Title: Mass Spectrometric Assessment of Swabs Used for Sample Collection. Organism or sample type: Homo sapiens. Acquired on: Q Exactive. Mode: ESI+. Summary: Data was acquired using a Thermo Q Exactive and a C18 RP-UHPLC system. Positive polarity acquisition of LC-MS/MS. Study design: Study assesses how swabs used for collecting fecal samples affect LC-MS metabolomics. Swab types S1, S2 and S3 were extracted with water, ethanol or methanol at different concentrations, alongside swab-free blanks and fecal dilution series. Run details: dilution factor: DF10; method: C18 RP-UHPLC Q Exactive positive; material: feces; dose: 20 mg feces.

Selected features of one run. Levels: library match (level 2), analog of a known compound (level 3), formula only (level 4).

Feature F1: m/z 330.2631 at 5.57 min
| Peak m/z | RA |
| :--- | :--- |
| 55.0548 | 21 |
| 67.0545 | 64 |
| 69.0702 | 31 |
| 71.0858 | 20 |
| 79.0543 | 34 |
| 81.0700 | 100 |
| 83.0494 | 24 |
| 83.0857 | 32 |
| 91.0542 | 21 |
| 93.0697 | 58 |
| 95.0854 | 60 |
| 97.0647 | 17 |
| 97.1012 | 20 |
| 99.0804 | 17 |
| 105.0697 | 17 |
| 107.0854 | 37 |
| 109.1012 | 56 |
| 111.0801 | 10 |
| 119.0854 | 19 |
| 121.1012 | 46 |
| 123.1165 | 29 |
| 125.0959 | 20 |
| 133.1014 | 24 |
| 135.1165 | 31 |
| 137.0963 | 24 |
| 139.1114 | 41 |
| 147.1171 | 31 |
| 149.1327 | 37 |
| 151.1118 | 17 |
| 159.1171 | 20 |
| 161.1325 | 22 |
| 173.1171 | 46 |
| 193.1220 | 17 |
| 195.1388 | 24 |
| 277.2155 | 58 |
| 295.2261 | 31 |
Fragments: 95.0854 C7H11+, 81.0700 C6H9+, 67.0545 C5H7+. Likely formula C18H32O4 ([M+NH4]+, ion C18H36NO4+). Estimated probability 0.99.

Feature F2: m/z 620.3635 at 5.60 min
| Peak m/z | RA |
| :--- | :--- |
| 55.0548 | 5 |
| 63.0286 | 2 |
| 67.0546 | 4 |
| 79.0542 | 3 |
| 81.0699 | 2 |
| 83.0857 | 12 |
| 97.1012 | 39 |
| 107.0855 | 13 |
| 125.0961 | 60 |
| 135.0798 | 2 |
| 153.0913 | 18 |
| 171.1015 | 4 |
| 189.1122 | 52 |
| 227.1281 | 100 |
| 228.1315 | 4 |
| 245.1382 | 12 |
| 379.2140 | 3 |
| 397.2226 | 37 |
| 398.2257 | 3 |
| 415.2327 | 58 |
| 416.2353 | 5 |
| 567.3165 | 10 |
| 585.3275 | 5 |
Tentative composition C30H54NO12+.

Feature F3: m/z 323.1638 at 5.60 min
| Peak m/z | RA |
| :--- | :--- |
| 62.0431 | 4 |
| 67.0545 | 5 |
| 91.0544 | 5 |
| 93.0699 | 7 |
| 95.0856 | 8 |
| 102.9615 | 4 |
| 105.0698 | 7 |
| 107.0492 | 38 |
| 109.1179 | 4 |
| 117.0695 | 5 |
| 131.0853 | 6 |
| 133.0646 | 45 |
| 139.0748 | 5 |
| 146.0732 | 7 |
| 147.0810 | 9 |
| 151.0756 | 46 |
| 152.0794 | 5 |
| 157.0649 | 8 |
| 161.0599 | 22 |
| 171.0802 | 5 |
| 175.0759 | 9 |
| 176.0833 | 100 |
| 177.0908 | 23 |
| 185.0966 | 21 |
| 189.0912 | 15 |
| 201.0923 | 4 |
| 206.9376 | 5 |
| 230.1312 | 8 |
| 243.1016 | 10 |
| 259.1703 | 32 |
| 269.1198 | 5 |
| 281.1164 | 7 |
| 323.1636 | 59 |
Main product ions: 177.0908 C11H13O2+, 151.0756 C9H11O2+, 133.0646 C9H9O+, 107.0492 C7H7O+. Formula only (level 4): ion C21H23O3+; adduct uncertain.

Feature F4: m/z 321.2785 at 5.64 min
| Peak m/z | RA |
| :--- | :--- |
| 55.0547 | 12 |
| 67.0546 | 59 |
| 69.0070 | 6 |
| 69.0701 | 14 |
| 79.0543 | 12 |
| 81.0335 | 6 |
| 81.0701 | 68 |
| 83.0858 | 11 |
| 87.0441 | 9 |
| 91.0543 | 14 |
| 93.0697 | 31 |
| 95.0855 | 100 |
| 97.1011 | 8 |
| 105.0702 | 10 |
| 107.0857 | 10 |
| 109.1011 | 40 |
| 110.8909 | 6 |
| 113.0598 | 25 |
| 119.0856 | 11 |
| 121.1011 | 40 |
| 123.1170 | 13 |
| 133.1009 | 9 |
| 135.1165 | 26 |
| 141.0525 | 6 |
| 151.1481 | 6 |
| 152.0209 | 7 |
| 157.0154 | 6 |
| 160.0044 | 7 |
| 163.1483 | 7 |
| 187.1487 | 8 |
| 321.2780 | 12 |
Ion formula C21H37O2+; adduct and structure open. Estimated probability 1.00.

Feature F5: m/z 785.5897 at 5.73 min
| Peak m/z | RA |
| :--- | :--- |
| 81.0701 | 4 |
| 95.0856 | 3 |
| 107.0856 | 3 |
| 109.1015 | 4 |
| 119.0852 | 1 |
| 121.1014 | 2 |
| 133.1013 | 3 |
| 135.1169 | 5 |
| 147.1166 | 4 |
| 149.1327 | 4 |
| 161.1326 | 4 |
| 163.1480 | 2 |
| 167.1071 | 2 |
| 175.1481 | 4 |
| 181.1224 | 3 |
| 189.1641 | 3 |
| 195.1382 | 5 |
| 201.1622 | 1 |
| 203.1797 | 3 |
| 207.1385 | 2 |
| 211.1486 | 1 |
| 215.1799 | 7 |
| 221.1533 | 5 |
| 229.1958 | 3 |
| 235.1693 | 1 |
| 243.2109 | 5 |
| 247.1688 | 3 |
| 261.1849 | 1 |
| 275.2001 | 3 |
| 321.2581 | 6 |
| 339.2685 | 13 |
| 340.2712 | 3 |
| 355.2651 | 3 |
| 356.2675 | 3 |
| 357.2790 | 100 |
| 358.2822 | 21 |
Ion formula C48H81O8+; adduct and structure open. Estimated probability 1.00.
Ranked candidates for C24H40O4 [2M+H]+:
Deoxycholic acid, CC(CCC(=O)O)C1CCC2C3CCC4CC(O)CCC4(C)C3CC(O)C12C: 30%
ChenoDeoxyCholic acid, CC(CCC(=O)O)C1CCC2C3C(O)CC4CC(O)CCC4(C)C3CCC12C: 13%
Hyodeoxycholic acid, CC(CCC(=O)O)C1CCC2C3CC(O)C4CC(O)CCC4(C)C3CCC12C: 5%
CC(CCC(=O)O)C1CCC2C3CCC4CC(O)CCC4(C)C3C(O)CC12C: 4%
1beta,3alpha-Dihydroxy-5beta-cholan-24-oic Acid, CC(CCC(=O)O)C1CCC2C3CCC4CC(O)CC(O)C4(C)C3CCC12C: 3%
other: 45%

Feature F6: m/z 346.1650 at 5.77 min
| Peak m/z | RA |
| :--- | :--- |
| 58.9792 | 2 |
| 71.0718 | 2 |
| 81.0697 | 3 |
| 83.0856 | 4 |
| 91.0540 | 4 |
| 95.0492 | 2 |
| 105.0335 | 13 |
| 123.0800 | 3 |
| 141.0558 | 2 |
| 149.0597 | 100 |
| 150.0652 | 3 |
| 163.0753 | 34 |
Likely formula C19H20O5 ([M+NH4]+, ion C19H24NO5+). Estimated probability 0.94.
Ranked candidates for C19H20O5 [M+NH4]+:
3-(2-benzoyloxyethoxy)propyl benzoate, O=C(OCCCOCCOC(=O)c1ccccc1)c1ccccc1: 29%
2-(2-benzoyloxypropoxy)ethyl benzoate, CC(COCCOC(=O)c1ccccc1)OC(=O)c1ccccc1: 20%
2-(1-benzoyloxypropan-2-yloxy)ethyl benzoate, CC(COC(=O)c1ccccc1)OCCOC(=O)c1ccccc1: 6%
other: 45%

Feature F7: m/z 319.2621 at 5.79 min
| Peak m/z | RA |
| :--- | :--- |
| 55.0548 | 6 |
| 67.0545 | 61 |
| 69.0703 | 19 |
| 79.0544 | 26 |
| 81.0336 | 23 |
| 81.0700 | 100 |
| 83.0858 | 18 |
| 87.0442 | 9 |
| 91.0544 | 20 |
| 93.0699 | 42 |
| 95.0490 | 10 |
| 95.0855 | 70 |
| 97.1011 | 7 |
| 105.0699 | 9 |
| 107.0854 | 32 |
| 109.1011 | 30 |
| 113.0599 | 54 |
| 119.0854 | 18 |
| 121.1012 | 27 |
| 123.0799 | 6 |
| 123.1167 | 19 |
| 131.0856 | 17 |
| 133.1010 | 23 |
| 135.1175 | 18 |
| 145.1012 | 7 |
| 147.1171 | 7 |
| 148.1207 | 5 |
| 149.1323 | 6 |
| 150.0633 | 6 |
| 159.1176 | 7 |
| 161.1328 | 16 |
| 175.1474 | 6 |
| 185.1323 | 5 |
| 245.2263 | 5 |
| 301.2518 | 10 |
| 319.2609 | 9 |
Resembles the [M+H]+ spectrum of FA 18:3 ethyl ester (m/z 307.2632); the precursor differs by +C. Likely C21H34O2, observed as [M+H]+. The scaffold is a hypothesis.

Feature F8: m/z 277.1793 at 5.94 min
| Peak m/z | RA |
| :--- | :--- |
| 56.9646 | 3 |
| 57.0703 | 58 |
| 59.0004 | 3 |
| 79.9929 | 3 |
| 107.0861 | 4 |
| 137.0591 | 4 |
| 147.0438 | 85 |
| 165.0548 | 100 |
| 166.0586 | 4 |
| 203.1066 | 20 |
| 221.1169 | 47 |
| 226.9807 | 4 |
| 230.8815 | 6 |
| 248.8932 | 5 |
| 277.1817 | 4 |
Likely formula C17H24O3 ([M+H]+, ion C17H25O3+). Likely class: Cinnamic acids and derivatives. Estimated probability 0.99.
Ranked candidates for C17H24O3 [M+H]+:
3,5-Di-tert-butyl-4-hydroxycinnamic acid, (E)-, CC(C)(C)c1cc(C=CC(=O)O)cc(C(C)(C)C)c1O: 58%
6,8-ditert-butyl-2-hydroxy-2,3-dihydrochromen-4-one, CC(C)(C)c1cc2c(c(C(C)(C)C)c1)OC(O)CC2=O: 4%
other: 38%

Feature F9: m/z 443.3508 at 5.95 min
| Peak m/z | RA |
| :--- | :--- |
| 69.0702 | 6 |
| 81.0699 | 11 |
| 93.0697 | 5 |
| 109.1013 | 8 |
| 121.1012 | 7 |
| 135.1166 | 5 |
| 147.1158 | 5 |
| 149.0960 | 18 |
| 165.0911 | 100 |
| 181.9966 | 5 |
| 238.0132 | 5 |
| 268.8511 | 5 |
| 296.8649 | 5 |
Peaks explained: 165.0911 C10H13O2+, 149.0960 C10H13O+, 109.1013 C8H13+, 81.0699 C6H9+. Ion formula C29H47O3+; adduct and structure open. Estimated probability 1.00.
Ranked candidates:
13'-carboxy-alpha-tocopherol, Cc1c(C)c2c(c(C)c1O)CCC(C)(CCCC(C)CCCC(C)CCCC(C)C(=O)O)O2 as [M+H-H2O]+: 9%
CC(C)=CCCC(C)=CCCC(C)=CCCC(C)(O)CCc1c(C)c(C)c(O)c(O)c1C as [M+H]+: 6%
CC(C)=CCCC(C)=CCCC(C)=CCCC(C)(O)CCc1c(C)c(O)c(C)c(C)c1O as [M+H]+: 6%
CC(C)=CCCC(C)=CCCC(C)=CCCC(C)(O)CCc1c(C)c(C)c(C)c(O)c1O as [M+H]+: 5%
other: 74%

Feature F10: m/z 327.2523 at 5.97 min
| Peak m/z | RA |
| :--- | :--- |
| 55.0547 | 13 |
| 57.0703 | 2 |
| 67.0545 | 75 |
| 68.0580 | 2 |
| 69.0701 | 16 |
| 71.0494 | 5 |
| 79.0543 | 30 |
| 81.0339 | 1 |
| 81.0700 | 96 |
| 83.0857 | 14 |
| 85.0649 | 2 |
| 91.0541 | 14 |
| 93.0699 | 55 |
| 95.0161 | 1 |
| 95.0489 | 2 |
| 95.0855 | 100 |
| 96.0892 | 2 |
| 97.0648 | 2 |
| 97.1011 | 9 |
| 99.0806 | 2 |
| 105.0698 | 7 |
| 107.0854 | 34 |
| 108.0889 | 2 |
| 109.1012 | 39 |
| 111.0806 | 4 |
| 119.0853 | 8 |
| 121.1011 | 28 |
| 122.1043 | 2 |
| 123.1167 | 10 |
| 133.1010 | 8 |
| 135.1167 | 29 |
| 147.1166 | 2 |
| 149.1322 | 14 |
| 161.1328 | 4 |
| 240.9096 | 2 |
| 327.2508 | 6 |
Likely formula C19H34O4 ([M+H]+, ion C19H35O4+). Estimated probability 0.81.

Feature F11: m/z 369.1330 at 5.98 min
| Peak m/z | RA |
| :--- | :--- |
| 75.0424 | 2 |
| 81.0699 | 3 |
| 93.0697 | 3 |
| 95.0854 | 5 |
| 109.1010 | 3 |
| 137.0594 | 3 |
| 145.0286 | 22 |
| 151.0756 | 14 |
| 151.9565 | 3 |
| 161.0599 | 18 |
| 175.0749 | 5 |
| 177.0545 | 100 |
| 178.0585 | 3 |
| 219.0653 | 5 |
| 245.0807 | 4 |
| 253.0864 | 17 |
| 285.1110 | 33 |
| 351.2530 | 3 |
Neutral formula C21H20O6 ([M+H]+); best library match curcumin, SMILES COc1cc(C=CC(=O)CC(=O)C=Cc2ccc(O)c(OC)c2)ccc1O. The spectrum does not separate it from COc1cc(C=CC(=O)C=C(O)C=Cc2ccc(O)c(OC)c2)ccc1O.

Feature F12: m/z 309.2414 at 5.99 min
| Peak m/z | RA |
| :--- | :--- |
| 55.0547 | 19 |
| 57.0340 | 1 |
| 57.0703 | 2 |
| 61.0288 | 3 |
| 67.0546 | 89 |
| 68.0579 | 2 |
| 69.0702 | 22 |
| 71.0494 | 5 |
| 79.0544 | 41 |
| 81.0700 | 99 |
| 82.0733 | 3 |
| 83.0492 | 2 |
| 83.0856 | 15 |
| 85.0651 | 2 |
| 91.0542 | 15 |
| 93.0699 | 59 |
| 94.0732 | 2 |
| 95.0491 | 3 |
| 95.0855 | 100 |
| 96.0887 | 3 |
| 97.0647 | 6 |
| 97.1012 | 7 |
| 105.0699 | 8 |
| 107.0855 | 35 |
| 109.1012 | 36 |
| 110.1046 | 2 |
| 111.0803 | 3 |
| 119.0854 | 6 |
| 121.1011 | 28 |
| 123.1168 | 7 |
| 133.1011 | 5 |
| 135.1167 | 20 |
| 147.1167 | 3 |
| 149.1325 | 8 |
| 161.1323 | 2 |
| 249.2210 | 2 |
Ion formula C19H33O3+; adduct and structure open. Estimated probability 1.00.
Ranked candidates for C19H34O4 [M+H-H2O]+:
Avocadyne Acetate, C#CCCCCCCCCCCCC(O)CC(O)COC(C)=O: 11%
other: 89%

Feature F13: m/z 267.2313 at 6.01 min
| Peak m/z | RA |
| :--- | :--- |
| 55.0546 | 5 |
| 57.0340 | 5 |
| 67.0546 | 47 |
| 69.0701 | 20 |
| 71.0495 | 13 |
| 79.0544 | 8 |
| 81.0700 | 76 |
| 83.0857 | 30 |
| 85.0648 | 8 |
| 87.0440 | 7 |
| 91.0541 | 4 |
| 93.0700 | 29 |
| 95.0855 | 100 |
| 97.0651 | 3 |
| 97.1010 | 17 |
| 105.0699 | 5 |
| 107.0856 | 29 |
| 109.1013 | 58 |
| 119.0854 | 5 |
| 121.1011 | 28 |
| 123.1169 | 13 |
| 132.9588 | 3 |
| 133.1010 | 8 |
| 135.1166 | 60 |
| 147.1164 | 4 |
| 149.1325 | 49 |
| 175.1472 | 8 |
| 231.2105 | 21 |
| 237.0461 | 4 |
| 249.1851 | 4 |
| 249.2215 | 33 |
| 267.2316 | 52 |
Fragment formulas: 135.1166 C10H15+, 95.0855 C7H11+, 81.0700 C6H9+. Level 3: related to FA 20:2, with -C3H6 (-42.0470 Da). Ion C17H31O2+, neutral C17H30O2. Reads as C3H6 fewer (shorter chain). The link is tentative.

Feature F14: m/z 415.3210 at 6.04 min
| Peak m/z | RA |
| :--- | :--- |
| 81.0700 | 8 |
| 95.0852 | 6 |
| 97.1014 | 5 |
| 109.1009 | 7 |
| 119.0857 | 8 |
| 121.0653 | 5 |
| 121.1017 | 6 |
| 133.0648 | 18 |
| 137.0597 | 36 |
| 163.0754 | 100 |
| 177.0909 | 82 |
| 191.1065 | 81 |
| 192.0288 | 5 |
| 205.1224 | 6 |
Assigned ions: 191.1065 C12H15O2+, 177.0909 C11H13O2+, 163.0754 C10H11O2+. Ion formula C27H43O3+; adduct and structure open. Estimated probability 1.00.

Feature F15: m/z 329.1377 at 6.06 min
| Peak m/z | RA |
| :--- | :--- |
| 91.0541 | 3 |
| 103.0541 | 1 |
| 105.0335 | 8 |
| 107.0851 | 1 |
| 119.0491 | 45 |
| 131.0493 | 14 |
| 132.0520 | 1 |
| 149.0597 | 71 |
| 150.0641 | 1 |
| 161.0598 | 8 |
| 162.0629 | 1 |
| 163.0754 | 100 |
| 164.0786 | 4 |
Fragment formulas: 163.0754 C10H11O2+, 149.0597 C9H9O2+. Ion formula C19H21O5+; adduct and structure open. Estimated probability 1.00.

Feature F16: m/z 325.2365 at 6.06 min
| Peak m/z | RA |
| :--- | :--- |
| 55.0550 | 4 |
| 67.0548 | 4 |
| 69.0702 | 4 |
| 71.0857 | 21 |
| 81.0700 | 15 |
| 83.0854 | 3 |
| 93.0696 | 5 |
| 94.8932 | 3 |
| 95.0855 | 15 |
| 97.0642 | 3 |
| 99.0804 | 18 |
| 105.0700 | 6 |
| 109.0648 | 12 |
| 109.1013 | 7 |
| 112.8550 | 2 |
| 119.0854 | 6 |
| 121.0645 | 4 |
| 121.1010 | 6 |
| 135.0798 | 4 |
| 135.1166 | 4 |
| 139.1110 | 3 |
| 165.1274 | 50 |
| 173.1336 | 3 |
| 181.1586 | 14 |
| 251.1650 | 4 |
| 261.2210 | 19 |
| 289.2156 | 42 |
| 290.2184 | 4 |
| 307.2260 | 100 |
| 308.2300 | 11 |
Likely formula C19H32O4 ([M+H]+, ion C19H33O4+). Estimated probability 0.93.

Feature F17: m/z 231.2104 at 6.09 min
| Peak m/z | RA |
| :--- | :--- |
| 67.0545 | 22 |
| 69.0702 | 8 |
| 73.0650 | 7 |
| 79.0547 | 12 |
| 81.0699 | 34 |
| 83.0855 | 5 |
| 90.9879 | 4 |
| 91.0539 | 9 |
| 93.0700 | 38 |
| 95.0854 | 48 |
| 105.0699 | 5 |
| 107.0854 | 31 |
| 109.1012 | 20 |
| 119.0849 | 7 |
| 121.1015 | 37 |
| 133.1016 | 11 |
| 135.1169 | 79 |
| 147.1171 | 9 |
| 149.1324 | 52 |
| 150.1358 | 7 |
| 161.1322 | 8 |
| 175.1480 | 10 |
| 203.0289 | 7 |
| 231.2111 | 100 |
Fragment formulas: 149.1324 C11H17+, 135.1169 C10H15+. Ion formula C17H27+; adduct and structure open. Estimated probability 1.00.
Ranked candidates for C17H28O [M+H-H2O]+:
OC1(C2CCC3CCCCC3C2)C2CCCCC21: 5%
8-(cyclohepten-1-yl)spiro[4.5]decan-8-ol, OC1(C2=CCCCCC2)CCC2(CCCC2)CC1: 5%
di(cycloocten-1-yl)methanol, OC(C1=CCCCCCC1)C1=CCCCCCC1: 4%
other: 86%

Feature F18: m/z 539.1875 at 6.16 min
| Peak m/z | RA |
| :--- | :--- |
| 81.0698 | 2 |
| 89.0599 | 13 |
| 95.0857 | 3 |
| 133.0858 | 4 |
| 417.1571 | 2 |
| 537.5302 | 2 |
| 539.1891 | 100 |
Likely formula C27H32O10 ([M+Na]+, ion C27H32NaO10+). This ion alone may not settle the call. Estimated probability 0.91.
